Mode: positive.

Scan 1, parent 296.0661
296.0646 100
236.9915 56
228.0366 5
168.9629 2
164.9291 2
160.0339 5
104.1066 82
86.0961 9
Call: Assigned ions: 236.9915 C5H11KO6P+, 104.1066 C5H14NO+, 86.0961 C5H12N+. Best structure, with high confidence: Glycero-3-phosphocholine, C[N+](C)(C)CCOP(=O)([O-])OCC(O)CO (C8H20NO6P, [M+K]+). Class: Glycerophospholipids.
Candidates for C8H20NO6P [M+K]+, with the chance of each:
- Glycero-3-phosphocholine, C[N+](C)(C)CCOP(=O)([O-])OCC(O)CO, p=94%
- not listed, p=6%

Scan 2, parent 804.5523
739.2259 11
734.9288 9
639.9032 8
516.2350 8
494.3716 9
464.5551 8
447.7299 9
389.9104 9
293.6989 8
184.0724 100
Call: [M+H]+ of PC 38:7, C46H78NO8P (rule-based lipid annotation). Only the total of carbons and double bonds is known.

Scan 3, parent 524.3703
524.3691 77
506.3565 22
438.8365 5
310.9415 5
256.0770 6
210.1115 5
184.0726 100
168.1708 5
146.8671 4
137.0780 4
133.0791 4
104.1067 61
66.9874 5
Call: Fragments are those of a lysophosphatidylcholine. Mass fits LPC 18:0, C26H54NO7P, as [M+H]+. The spectrum gives chain length, not branching or attachment site.

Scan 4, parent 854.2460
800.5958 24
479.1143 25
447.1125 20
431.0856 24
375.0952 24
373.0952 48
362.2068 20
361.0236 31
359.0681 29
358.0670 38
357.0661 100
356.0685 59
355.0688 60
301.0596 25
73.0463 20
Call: No annotation.

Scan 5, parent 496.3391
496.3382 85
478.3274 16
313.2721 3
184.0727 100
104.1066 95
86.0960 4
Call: Fragments: 478.3274 C24H49NO6P+, 184.0727 C5H15NO4P+, 104.1066 C5H14NO+, 86.0960 C5H12N+. LPC 16:0, C24H50NO7P, [M+H]+; lysophosphatidylcholine by its class-specific fragments.

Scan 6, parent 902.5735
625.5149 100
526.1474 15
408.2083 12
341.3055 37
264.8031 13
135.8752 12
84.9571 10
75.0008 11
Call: Level 3: PI 38:5 | C47H81O13P | [M+NH4]+.

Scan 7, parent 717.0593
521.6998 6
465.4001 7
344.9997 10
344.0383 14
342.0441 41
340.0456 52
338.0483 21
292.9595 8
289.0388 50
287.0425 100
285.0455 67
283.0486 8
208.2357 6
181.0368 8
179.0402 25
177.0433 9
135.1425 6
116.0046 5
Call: Unknown.

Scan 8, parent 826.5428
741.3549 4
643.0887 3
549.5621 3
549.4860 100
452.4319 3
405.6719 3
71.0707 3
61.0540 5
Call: phosphatidylinositol; PI 32:1; C41H77O13P; [M+NH4]+. Sum composition; the individual chains are not resolved.

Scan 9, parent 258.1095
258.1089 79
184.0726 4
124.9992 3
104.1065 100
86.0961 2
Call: Assigned ions: 184.0726 C5H15NO4P+, 124.9992 C2H6O4P+, 104.1065 C5H14NO+, 86.0961 C5H12N+. [M+H]+, C8H20NO6P, C[N+](C)(C)CCOP(=O)([O-])OCC(O)CO, Glycero-3-phosphocholine [level 2].

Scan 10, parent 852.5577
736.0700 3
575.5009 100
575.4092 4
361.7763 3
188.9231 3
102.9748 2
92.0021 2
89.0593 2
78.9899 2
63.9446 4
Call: [M+NH4]+ of PI 34:2, C43H79O13P (rule-based lipid annotation). Only the total of carbons and double bonds is known.

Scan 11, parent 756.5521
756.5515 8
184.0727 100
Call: Lipid: PC 34:3 (C42H78NO8P, [M+H]+). Only the total of carbons and double bonds is known.

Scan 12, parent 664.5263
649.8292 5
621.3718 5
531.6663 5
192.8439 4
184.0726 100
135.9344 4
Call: Lipid: PC O-28:0 (C36H74NO7P, [M+H]+). Sum composition; the individual chains are not resolved.

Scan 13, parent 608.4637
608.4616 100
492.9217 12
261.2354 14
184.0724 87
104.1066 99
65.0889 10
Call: Fragment formulas: 184.0724 C5H15NO4P+, 104.1066 C5H14NO+. Lipid: LPC 24:0 (C32H66NO7P, [M+H]+).

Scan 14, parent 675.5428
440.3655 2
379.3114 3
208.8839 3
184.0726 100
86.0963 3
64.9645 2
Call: SM 32:1;O2, C37H75N2O6P, [M+H]+; sphingomyelin by its class-specific fragments. Sum composition; the individual chains are not resolved.

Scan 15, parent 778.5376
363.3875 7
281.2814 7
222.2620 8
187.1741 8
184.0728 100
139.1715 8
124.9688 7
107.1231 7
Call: Lipid: PC 36:6 (C44H76NO8P, [M+H]+). Sum composition; the individual chains are not resolved.

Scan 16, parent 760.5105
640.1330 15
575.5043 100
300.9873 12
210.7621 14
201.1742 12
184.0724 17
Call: Fragments are those of a phosphatidylserine. Mass fits PS 34:2, C40H74NO10P, as [M+H]+. Only the total of carbons and double bonds is known.

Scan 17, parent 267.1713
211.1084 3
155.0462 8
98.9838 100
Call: Peaks explained: 155.0462 C4H12O4P+, 98.9838 H4O4P+. Best structure, with high confidence: Tributyl phosphate, CCCCOP(=O)(OCCCC)OCCCC (C12H27O4P, [M+H]+). Class: Organic phosphoric acids and derivatives.
Candidates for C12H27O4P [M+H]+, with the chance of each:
- Tributyl phosphate, CCCCOP(=O)(OCCCC)OCCCC, p=91%
- not listed, p=9%

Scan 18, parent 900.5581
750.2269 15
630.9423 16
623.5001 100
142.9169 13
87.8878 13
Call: Lipid: PI 38:6 (C47H79O13P, [M+NH4]+). Only the total of carbons and double bonds is known.

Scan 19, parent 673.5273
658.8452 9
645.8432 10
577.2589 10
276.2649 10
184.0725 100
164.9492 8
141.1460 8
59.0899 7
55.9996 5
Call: Fragments are those of a sphingomyelin. Mass fits SM 32:2;O2, C37H73N2O6P, as [M+H]+. Only the total of carbons and double bonds is known.

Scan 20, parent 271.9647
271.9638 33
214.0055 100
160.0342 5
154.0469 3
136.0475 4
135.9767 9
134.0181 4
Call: Not annotated.

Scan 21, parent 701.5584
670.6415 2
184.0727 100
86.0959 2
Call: Level 3: SM 34:2;O2 | C39H77N2O6P | [M+H]+.

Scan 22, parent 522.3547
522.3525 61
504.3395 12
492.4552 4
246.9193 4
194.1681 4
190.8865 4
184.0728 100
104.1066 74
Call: Peaks explained: 184.0728 C5H15NO4P+, 104.1066 C5H14NO+. LPC 18:1, C26H52NO7P, [M+H]+; lysophosphatidylcholine by its class-specific fragments. The chain is known only by its carbons and double bonds.

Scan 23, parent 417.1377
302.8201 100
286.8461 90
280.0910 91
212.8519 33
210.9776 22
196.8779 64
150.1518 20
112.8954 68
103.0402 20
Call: Not annotated.

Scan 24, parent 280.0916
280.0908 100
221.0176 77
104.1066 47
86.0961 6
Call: Peaks explained: 221.0176 C5H11NaO6P+, 104.1066 C5H14NO+, 86.0961 C5H12N+. Best structure, with high confidence: Glycero-3-phosphocholine, C[N+](C)(C)CCOP(=O)([O-])OCC(O)CO (C8H20NO6P, [M+Na]+). Class: Glycerophospholipids.
Candidates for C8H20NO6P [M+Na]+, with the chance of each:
- Glycero-3-phosphocholine, C[N+](C)(C)CCOP(=O)([O-])OCC(O)CO, p=98%
- not listed, p=2%

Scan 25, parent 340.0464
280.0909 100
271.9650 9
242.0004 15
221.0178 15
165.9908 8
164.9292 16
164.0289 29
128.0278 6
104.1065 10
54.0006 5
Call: Not annotated.

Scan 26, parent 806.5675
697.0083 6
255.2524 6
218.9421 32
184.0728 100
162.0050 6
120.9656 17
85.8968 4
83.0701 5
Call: Lipid: PC 38:6 (C46H80NO8P, [M+H]+). Only the total of carbons and double bonds is known.

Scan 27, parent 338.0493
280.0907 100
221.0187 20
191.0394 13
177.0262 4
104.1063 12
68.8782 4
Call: Unassigned.

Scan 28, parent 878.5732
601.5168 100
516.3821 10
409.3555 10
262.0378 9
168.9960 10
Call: Fragments: 601.5168 C39H69O4+, 516.3821 C28H55NO5P+. Lipid: PI 36:3 (C45H81O13P, [M+NH4]+).

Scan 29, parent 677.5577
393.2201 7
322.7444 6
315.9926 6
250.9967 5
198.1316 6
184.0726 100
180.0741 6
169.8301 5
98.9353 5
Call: SM 32:0;O2, C37H77N2O6P, [M+H]+; sphingomyelin by its class-specific fragments. Sum composition; the individual chains are not resolved.

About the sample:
Organism or sample type: Homo sapiens
Mass spectrometer: Thermo Q Exactive Orbitrap
Genotype: THEM6 overexpression
Material: prostate cancer cells
Strain: CWR22res
Extract: butanol-methanol 1:1
This injection: condition: CWR22res_T6_OE; chromatography: Reversed phase; Acquity CSH C18 (100 x 2.1mm, 1.7um)
Title: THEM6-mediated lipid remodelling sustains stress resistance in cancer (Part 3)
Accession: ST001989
